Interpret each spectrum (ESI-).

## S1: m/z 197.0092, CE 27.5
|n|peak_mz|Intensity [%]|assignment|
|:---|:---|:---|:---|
|1|72.9931|7|C2HO3- loss of C6H4O3|
|2|91.0190|9||
|3|109.0296|100|C6H5O2- loss of C2O4|
|4|123.0454|5||
|5|135.0454|9||
|6|153.0194|64|C7H5O4- loss of CO2|
|7|197.0092|7|C8H5O6- (precursor)|
Call: C8H5O6-; most likely C8H6O6 as [M-H]-. No structure assigned. Class: Benzene and substituted derivatives. Confidence 0.98.

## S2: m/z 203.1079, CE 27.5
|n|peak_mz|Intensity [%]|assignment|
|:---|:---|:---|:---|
|1|59.0139|2|C2H3O2- loss of C11H12|
|2|81.0346|1|C5H5O- loss of C8H10O|
|3|91.0554|7|C7H7- loss of C6H8O2|
|4|101.0609|7|C5H9O2- loss of C8H6|
|5|103.9204|2||
|6|104.9776|1||
|7|117.0348|22|C8H5O- loss of C5H10O|
|8|119.0503|3|C8H7O- loss of C5H8O|
|9|135.0450|1|C8H7O2- loss of C5H8|
|10|146.0376|1||
|11|160.8928|1||
|12|175.1128|3|C12H15O- loss of CO|
|13|203.1079|100|C13H15O2- (precursor)|
Call: C13H15O2-; most likely C13H16O2 as [M-H]-. No structure assigned. Class: Benzene and substituted derivatives. Confidence 0.98.
Chance of each structure for C13H16O2 [M-H]-: 2'-oxosattabacin, CC(C)CC(=O)C(O)=Cc1ccccc1 16% | 2-hydroxy-4,4-dimethyl-1-phenylpent-1-en-3-one, CC(C)(C)C(=O)C(O)=Cc1ccccc1 3% | not listed 81%

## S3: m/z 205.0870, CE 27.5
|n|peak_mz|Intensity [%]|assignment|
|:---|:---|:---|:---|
|1|108.0217|5||
|2|122.0376|9||
|3|147.0454|11|C9H7O2- loss of C3H6O|
|4|175.0403|22|C10H7O3- loss of C2H6|
|5|176.0480|100|C10H8O3-•|
|6|205.0872|31|C12H13O3- (precursor)|
Call: Composition C12H13O3-; not identified further. Confidence 1.00.

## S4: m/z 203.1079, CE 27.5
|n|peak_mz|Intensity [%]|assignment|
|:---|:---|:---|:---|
|1|59.0139|9|C2H3O2- loss of C11H12|
|2|61.9883|3||
|3|63.9974|1||
|4|71.0136|1|C3H3O2- loss of C10H12|
|5|72.9934|1||
|6|73.0294|1|C3H5O2- loss of C10H10|
|7|83.0502|2|C5H7O- loss of C8H8O|
|8|85.0295|1|C4H5O2- loss of C9H10|
|9|91.0553|9|C7H7- loss of C6H8O2|
|10|94.9929|1||
|11|101.0605|4|C5H9O2- loss of C8H6|
|12|103.9205|9||
|13|104.9279|1||
|14|104.9774|8||
|15|111.0452|1|C6H7O2- loss of C7H8|
|16|113.0251|1||
|17|117.0346|8|C8H5O- loss of C5H10O|
|18|119.0504|4|C8H7O- loss of C5H8O|
|19|130.9436|4||
|20|131.0500|2|C9H7O- loss of C4H8O|
|21|135.0453|3|C8H7O2- loss of C5H8|
|22|140.9840|1||
|23|141.0922|1||
|24|146.0376|1|C9H6O2-•|
|25|147.0452|2|C9H7O2- loss of C4H8|
|26|148.9543|2||
|27|159.0452|2|C10H7O2- loss of C3H8|
|28|160.8929|6||
|29|161.0245|1||
|30|161.8944|2||
|31|175.0401|2||
|32|175.1129|1|C12H15O- loss of CO|
|33|203.1079|100|C13H15O2- (precursor)|
Call: Composition C13H15O2-; not identified further. Class: Benzene and substituted derivatives. Confidence 0.92.

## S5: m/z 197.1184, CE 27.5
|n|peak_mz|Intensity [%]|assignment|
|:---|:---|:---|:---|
|1|97.0659|14|C6H9O- loss of C5H8O2|
|2|99.0817|5|C6H11O- loss of C5H6O2|
|3|123.0090|5||
|4|153.1286|100|C10H17O- loss of CO2|
|5|166.9985|5||
|6|179.1079|22|C11H15O2- loss of H2O|
|7|182.0220|10||
|8|197.1183|15|C11H17O3- (precursor)|
Call: Composition C11H17O3-; not identified further. Confidence 1.00.

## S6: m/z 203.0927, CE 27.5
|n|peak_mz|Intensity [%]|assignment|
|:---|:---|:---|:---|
|1|59.0138|3||
|2|73.0295|5|C3H5O2- loss of C6H10O3|
|3|97.0660|19|C6H9O- loss of C3H6O4|
|4|123.0818|3|C8H11O- loss of CH4O4|
|5|139.0767|19|C8H11O2- loss of CH2O2 + H2O|
|6|141.0923|57|C8H13O2- loss of CH2O3|
|7|157.0871|43||
|8|185.0819|6||
|9|203.0926|100|C9H15O5- (precursor)|
Call: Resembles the [M-H]- spectrum of Azelaic acid (O=C(O)CCCCCCCC(=O)O, m/z 187.0976); the precursor differs by +O. That gives C9H16O5 ([M-H]-). Treat the relationship as a lead only. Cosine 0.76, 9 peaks.

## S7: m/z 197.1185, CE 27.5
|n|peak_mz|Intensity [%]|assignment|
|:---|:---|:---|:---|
|1|69.0345|2|C4H5O- loss of C7H12O2|
|2|83.0502|1|C5H7O- loss of C6H10O2|
|3|123.0087|1||
|4|126.9052|1||
|5|141.0920|1|C8H13O2- loss of C3H4O|
|6|151.1127|1|C10H15O- loss of CH2O2|
|7|153.0919|2|C9H13O2- loss of C2H4O|
|8|153.1286|4|C10H17O- loss of CO2|
|9|166.9987|1||
|10|169.1235|18|C10H17O2- loss of CO|
|11|179.1078|2|C11H15O2- loss of H2O|
|12|182.0223|1||
|13|197.1183|100|C11H17O3- (precursor)|
Call: Composition C11H17O3-; not identified further. Confidence 1.00.

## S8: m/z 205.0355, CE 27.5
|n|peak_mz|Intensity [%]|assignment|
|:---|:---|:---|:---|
|1|55.0188|10|C3H3O- loss of C4H6O6|
|2|57.0345|8|C3H5O- loss of C4H4O6|
|3|59.0138|72|C2H3O2- loss of C5H6O5|
|4|61.9884|22||
|5|68.9983|9|C3HO2- loss of C4H8O5|
|6|71.0139|89|C3H3O2- loss of C4H6O5|
|7|72.9931|42|C2HO3- loss of C5H8O4|
|8|73.0295|15|C3H5O2- loss of C4H4O5|
|9|75.0088|34|C2H3O3- loss of C5H6O4|
|10|83.0138|19|C4H3O2- loss of C3H6O5|
|11|85.0296|7|C4H5O2- loss of C3H4O5|
|12|87.0088|36|C3H3O3- loss of C4H6O4|
|13|89.0245|11|C3H5O3- loss of C4H4O4|
|14|96.9932|5|C4HO3- loss of C3H8O4|
|15|99.0090|50|C4H3O3- loss of C3H6O4|
|16|101.0244|9|C4H5O3- loss of C3H4O4|
|17|103.0036|6|C3H3O4- loss of C4H6O3|
|18|111.0089|21|C5H3O3- loss of C2H6O4|
|19|112.9882|100|C4HO4- loss of C3H8O3|
|20|115.0038|72|C4H3O4- loss of C3H6O3|
|21|117.0197|9|C4H5O4- loss of C3H4O3|
|22|124.9880|14||
|23|127.0039|13|C5H3O4- loss of C2H6O3|
|24|129.0194|17|C5H5O4- loss of C2H4O3|
|25|142.9990|20|C5H3O5- loss of C2H6O2|
|26|145.0142|23|C5H5O5- loss of C2H4O2|
|27|154.9989|8||
|28|173.0087|9||
|29|175.0244|8|C6H7O6- loss of CH2O|
|30|205.0352|6|C7H9O7- (precursor)|
Call: Composition C7H9O7-; not identified further. Confidence 1.00.

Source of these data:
Organism listed for the study: Nephrolepis auriculata
Acquired on: Q Exactive
Study: Reference metabolome of Nephrolepis auriculata, several tissues, redundant spectra removed
